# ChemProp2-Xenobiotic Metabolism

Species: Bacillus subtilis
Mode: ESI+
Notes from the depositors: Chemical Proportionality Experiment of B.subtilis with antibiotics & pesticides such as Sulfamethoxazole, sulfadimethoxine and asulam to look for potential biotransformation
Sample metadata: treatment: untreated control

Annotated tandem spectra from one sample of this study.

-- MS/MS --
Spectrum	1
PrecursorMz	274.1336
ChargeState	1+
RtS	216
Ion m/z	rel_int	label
274.134	100.0	C18H16N3+ precursor
145.076	15.5	C9H9N2+ loss of C9H7N
130.065	11.3	C9H8N+ loss of C9H8N2
228.139	4.6
219.102	3.7
175.087	3.5
144.044	2.9
272.118	2.6
116.050	2.6	C8H6N+ loss of C10H10N2
257.108	2.0	C18H13N2+ loss of NH3
Assignment: Ion C18H16N3+, likely [M+H]+ of C18H15N3; structure open.
Candidates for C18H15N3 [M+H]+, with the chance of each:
Cc1nc(Cc2c[nH]c3ccccc23)nc2ccccc12 (in silico) (0.15)
2-(indol-1-ylmethyl)-4-methylquinazoline, Cc1nc(Cn2ccc3ccccc32)nc2ccccc12 (0.06)
something else (0.79)

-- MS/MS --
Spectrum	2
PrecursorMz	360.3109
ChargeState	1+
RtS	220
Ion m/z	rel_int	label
74.097	100.0	C4H12N+
57.070	11.1	C4H9+
94.040	4.1
212.142	4.0
337.083	3.7
Assignment: Ion formula C20H42NO4+; adduct and structure open.

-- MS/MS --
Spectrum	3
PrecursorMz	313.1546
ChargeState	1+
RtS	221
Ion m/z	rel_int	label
170.097	100.0	C12H12N+ loss of C6H9NO3
91.055	14.6	C7H7+
144.044	13.3	C9H6NO+ loss of C9H15NO2
168.081	12.9	C12H10N+ loss of C6H11NO3
159.080	6.7	C11H11O+ loss of C7H10N2O2
267.149	4.7	C17H19N2O+ loss of CH2O2
80.948	4.2
74.097	3.5
153.069	2.7
313.153	2.7	C18H21N2O3+ precursor
Assignment: Ion C18H21N2O3+, likely [M+H]+ of C18H20N2O3; structure open. Class: Carboxylic acids and derivatives.

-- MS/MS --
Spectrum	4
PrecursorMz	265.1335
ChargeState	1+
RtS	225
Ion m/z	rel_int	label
144.045	100.0	C9H6NO+ loss of C8H11N
265.134	38.8	C17H17N2O+ precursor
105.070	31.6	C8H9+ loss of C9H8N2O
118.065	26.5	C8H8N+ loss of C9H9NO
220.901	10.1
220.099	5.7
232.805	5.1
223.086	4.6	C14H11N2O+ loss of C3H6
146.831	4.4
177.811	4.4
Assignment: Ion C17H17N2O+, likely [M+H]+ of C17H16N2O; structure open. Class: Indoles and derivatives.

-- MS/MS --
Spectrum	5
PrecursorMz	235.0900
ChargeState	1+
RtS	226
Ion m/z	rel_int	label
235.089	100.0	C12H15N2OS+ precursor
121.011	80.6	C7H5S+ loss of C5H10N2O
193.043	36.5	C9H9N2OS+ loss of C3H6
117.058	21.5	C8H7N+•
148.022	15.4	C8H6NS+ loss of C4H9NO
150.037	15.1	C8H8NS+ loss of C4H7NO
179.107	10.0
60.081	9.8	C3H10N+ loss of C9H5NOS
105.034	9.4	C7H5O+ loss of C5H10N2S
57.071	8.3	C4H9+ loss of C8H6N2OS
Assignment: Best formula C12H14N2OS as [M+H]+; not identified further.

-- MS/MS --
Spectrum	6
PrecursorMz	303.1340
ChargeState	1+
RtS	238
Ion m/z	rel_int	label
86.097	100.0	C5H12N+
257.129	34.6	C15H17N2O2+ loss of CH2O2
172.040	29.6	C10H6NO2+ loss of C6H13NO2
243.113	10.7	C14H15N2O2+ loss of C2H4O2
201.065	7.1
249.953	2.6
213.904	2.2
Assignment: Ion C16H19N2O4+, likely [M+H]+ of C16H18N2O4; structure open. Class: Carboxylic acids and derivatives.
Candidates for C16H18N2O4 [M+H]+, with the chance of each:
CC(C)CC(NC(=O)C(C#N)=Cc1ccc(O)cc1)C(=O)O (in silico) (0.14)
CC(C)CC(N=Cc1nc(-c2ccccc2)oc1O)C(=O)O (0.04)
CCC(C)C(NC(=O)C(C#N)=Cc1ccc(O)cc1)C(=O)O (in silico) (0.04)
something else (0.78)

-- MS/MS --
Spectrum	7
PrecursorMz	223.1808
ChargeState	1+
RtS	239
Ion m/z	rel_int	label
223.181	100.0	C13H23N2O+ precursor
151.087	12.5	C8H11N2O+ loss of C5H12
194.141	12.3	C11H18N2O+•
139.123	3.7	C8H15N2+ loss of C5H8O
205.170	3.1	C13H21N2+ loss of H2O
155.974	2.9
177.957	2.0
200.973	1.8
95.086	1.3	C7H11+ loss of C6H12N2O
208.157	1.2
Assignment: Ion C13H23N2O+, likely [M+H]+ of C13H22N2O; structure open.
Candidates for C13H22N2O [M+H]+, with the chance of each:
CCC(C)c1ncc(CC(C)C)nc1OC (0.18)
2,5-di(butan-2-yl)-3-methoxypyrazine, CCC(C)c1cnc(C(C)CC)c(OC)n1 (0.04)
something else (0.78)

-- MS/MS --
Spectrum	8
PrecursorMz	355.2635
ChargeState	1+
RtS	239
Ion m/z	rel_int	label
355.263	100.0	C24H35O2+ precursor
213.164	25.9	C16H21+ loss of C8H14O2
159.117	19.8	C12H15+ loss of C12H20O2
105.070	17.0	C8H9+
199.149	16.8	C15H19+ loss of C9H16O2
95.086	16.5	C7H11+
145.101	16.4	C11H13+
107.086	16.0	C8H11+
81.070	15.3	C6H9+
133.101	15.0	C10H13+
Assignment: Ion formula C24H35O2+; adduct and structure open. Class: Steroids and steroid derivatives.

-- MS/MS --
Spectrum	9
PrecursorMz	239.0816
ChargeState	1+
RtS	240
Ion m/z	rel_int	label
239.082	100.0	C14H11N2O2+ precursor
193.076	46.0	C13H9N2+ loss of CH2O2
94.029	37.1	C5H4NO+ loss of C9H7NO
118.065	17.7	C8H8N+ loss of C6H3NO2
211.086	9.7
168.080	6.8	C12H10N+ loss of C2HNO2
116.050	5.9	C8H6N+ loss of C6H5NO2
92.120	3.3
Assignment: Ion C14H11N2O2+, likely [M+H]+ of C14H10N2O2; structure open.

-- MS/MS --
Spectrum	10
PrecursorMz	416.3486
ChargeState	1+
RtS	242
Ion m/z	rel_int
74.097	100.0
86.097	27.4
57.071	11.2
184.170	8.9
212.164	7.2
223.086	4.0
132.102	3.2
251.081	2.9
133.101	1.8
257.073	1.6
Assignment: No confident match or formula.

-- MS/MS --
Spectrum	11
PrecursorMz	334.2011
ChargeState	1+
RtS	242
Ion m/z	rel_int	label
136.076	100.0	C8H10NO+ loss of C11H18O3
165.055	50.1	C9H9O3+ loss of C10H19NO
182.081	46.9	C9H12NO3+ loss of C10H16O
141.128	14.5	C9H17O+ loss of C10H11NO3
217.234	11.3
123.044	10.0	C7H7O2+
119.049	9.5	C8H7O+
135.117	9.0	C10H15+ loss of C9H13NO4
147.044	7.7	C9H7O2+ loss of C10H21NO2
93.071	7.4	C7H9+
Assignment: Ion C19H28NO4+, likely [M+H]+ of C19H27NO4; structure open. Class: Carboxylic acids and derivatives.

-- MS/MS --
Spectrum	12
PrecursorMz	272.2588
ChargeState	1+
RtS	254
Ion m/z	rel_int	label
254.248	100.0	C16H32NO+ loss of H2O
272.259	67.3	C16H34NO2+ precursor
100.076	23.0	C5H10NO+ loss of C11H24O
86.061	13.7	C4H8NO+ loss of C12H26O
57.071	12.3	C4H9+
58.066	10.8	C3H8N+
104.071	10.1	C4H10NO2+ loss of C12H24
71.086	5.9	C5H11+
118.086	4.5	C5H12NO2+ loss of C11H22
185.212	3.4
Assignment: Ion C16H34NO2+, likely [M+H]+ of C16H33NO2; structure open.
Candidates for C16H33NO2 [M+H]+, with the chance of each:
CCCCCCCCCCCCN1CCOC(O)C1 (in silico) (0.11)
something else (0.89)

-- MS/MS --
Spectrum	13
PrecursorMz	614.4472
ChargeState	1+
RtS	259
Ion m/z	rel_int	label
59.050	100.0	C3H7O+
115.076	27.9	C6H11O2+
220.265	20.8
117.091	15.2	C6H13O2+
57.034	12.3	C3H5O+
175.132	6.5
326.895	5.9
102.872	5.5
105.118	5.4
190.989	4.7
Assignment: Ion C30H64NO11+, likely [M+NH4]+ of C30H60O11; structure open. Class: Organooxygen compounds.
Candidates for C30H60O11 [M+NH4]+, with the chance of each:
CC(O)COC(C)COC(C)COC(C)COC(C)COC(C)COC(C)COC(C)COC(C)COCC1CO1 (in silico) (0.16)
CC(CO)OCC(C)OCC(C)OCC(C)OCC(C)OCC(C)OCC(C)OCC(C)OCC(C)OCC1CO1 (in silico) (0.06)
something else (0.78)

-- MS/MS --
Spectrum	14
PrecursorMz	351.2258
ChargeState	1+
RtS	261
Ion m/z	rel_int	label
351.226	100.0	C17H32N2NaO4+ precursor
151.048	26.3	C5H8N2NaO2+
169.059	24.5	C5H10N2NaO3+ loss of C12H22O
152.032	18.2	C5H7NNaO3+ loss of C12H25NO
74.097	12.4	C4H12N+
220.998	12.1
334.202	7.8
88.067	6.1
290.177	6.0
145.063	5.8	C8H10NaO+
Assignment: Ion C17H32N2NaO4+, likely [M+Na]+ of C17H32N2O4; structure open. Class: Carboxylic acids and derivatives.
Candidates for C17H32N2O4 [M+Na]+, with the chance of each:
5-amino-2-(dodecanoylamino)-5-oxopentanoic acid, CCCCCCCCCCCC(=O)NC(CCC(N)=O)C(=O)O (0.17)
something else (0.83)

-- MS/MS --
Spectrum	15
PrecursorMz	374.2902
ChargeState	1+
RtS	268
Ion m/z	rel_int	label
120.066	100.0	C4H10NO3+
74.061	46.0	C3H8NO+
102.055	43.5	C4H8NO2+
56.050	11.0	C3H6N+
86.097	7.4	C5H12N+
74.097	6.4	C4H12N+
303.345	4.9
106.050	4.4	C3H8NO3+
81.070	4.1	C6H9+
95.086	3.9
Assignment: Ion C20H40NO5+, likely [M+H]+ of C20H39NO5; structure open. Class: Carboxylic acids and derivatives.
Candidates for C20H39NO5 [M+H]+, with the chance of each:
CC(O)C(NC(=O)CCCCCCCCCCCCCCCO)C(=O)O (in silico) (0.05)
CCCCCCC(O)CCCCCCCCC(=O)NC(C(=O)O)C(C)O (in silico) (0.05)
CCCCCCCCCCCCCCC(O)C(=O)NC(C(=O)O)C(C)O (in silico) (0.03)
something else (0.87)

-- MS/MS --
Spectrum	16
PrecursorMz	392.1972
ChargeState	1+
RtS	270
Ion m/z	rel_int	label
232.112	100.0	C17H14N+ loss of C6H12N2O3
305.128	84.0	C19H17N2O2+ loss of C4H9NO
259.123	47.6	C18H15N2+ loss of C5H11NO3
260.107	36.4	C18H14NO+ loss of C5H12N2O2
130.066	21.6	C9H8N+
235.123	14.8	C16H15N2+ loss of C7H11NO3
244.111	14.3
188.070	11.4	C11H10NO2+
272.107	9.9	C19H14NO+ loss of C4H12N2O2
287.118	8.7	C19H15N2O+ loss of C4H11NO2
Assignment: Ion C23H26N3O3+, likely [M+H]+ of C23H25N3O3; structure open.

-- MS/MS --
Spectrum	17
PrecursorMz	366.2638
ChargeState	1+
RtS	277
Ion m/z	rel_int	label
105.034	100.0	C7H5O+
106.050	100.0	C3H8NO3+
60.045	37.7	C2H6NO+
366.262	23.6	C21H36NO4+ precursor
88.040	13.4	C3H6NO2+
81.071	11.7	C6H9+
93.070	11.0	C7H9+
67.055	10.5	C5H7+
188.143	9.2	C13H18N+ loss of C8H18O4
261.221	8.4
Assignment: Ion C21H36NO4+, likely [M+H]+ of C21H35NO4; structure open. Class: Carboxylic acids and derivatives.

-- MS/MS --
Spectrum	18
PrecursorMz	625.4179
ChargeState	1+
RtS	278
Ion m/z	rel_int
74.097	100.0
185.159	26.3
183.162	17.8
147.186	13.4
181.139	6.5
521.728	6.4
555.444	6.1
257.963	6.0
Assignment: Unknown.

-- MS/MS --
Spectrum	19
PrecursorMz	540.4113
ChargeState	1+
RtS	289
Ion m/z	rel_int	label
57.034	100.0	C3H5O+
59.050	31.0	C3H7O+
74.097	27.1
157.122	18.1	C9H17O2+
99.081	17.9	C6H11O+
115.076	9.5	C6H11O2+
224.739	6.5
117.091	5.1	C6H13O2+
172.212	4.6
85.894	4.3
Assignment: Ion formula C27H58NO9+; adduct and structure open. Class: Organooxygen compounds.

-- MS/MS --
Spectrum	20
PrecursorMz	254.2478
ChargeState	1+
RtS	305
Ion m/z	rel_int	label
254.247	100.0	C16H32NO+ precursor
69.071	14.2	C5H9+ loss of C11H23NO
156.012	14.0
57.071	12.5	C4H9+ loss of C12H23NO
55.055	11.8	C4H7+ loss of C12H25NO
95.086	10.7	C7H11+ loss of C9H21NO
83.086	10.0	C6H11+ loss of C10H21NO
81.070	9.8	C6H9+ loss of C10H23NO
108.045	8.9
96.081	8.9	C6H10N+ loss of C10H22O
Assignment: Ion formula C16H32NO+; adduct and structure open.
